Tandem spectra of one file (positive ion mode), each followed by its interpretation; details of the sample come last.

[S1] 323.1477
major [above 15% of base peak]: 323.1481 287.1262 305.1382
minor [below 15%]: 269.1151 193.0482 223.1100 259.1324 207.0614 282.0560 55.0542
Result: Likely formula C17H22O6 ([M+H]+, ion C17H23O6+). RT 1.9 min.
Annotated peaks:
323.1481 = precursor
305.1382 = C17H21O5+ loss of H2O
287.1262 = C17H19O4+ loss of 2 H2O
269.1151 = C17H17O3+ loss of 3 H2O
259.1324 = C16H19O3+ loss of CH2O2 + H2O
223.1100 = C16H15O+ loss of CH8O5
193.0482 = C10H9O4+ loss of C7H14O2
55.0542 = C4H7+

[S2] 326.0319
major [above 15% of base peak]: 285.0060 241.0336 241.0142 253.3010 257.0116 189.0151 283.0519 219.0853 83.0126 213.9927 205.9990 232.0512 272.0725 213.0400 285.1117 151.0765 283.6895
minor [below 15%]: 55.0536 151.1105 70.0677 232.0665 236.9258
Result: No confident match or formula. RT 2.0 min.

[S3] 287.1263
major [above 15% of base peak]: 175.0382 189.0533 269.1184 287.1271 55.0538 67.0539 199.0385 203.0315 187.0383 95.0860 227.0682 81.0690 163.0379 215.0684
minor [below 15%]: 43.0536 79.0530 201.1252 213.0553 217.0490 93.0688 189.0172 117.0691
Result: Tentative composition C17H19O4+. RT 2.1 min.
Annotated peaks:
287.1271 = precursor
269.1184 = C17H17O3+ loss of H2O
227.0682 = C14H11O3+ loss of C3H8O
217.0490 = C12H9O4+ loss of C5H10
215.0684 = C13H11O3+ loss of C4H8O
213.0553 = C13H9O3+ loss of C4H10O
203.0315 = C11H7O4+ loss of C6H12
201.1252 = C14H17O+ loss of C3H2O3
199.0385 = C12H7O3+ loss of C5H12O
189.0533 = C11H9O3+ loss of C6H10O
187.0383 = C11H7O3+ loss of C6H12O
175.0382 = C10H7O3+ loss of C7H12O
163.0379 = C9H7O3+ loss of C8H12O
117.0691 = C9H9+ loss of C8H10O4
95.0860 = C7H11+ loss of C10H8O4
93.0688 = C7H9+ loss of C10H10O4
81.0690 = C6H9+
79.0530 = C6H7+
67.0539 = C5H7+
55.0538 = C4H7+
43.0536 = C3H7+

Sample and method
Species: Penicillium atrosanguineum
Acquired on: 6545 Q-TOF LC/MS
Study design: Wild type Penicillium species were grown on different media to find what triggers production of the pigment phoenicin. Runs cover several media for P. atrosanguineum, and CY30 versus CY90 media for four species.
Sample metadata: strain: 34669; genotype: wild type; medium: YES; time: 11 days; extract: methanol 1:1
Data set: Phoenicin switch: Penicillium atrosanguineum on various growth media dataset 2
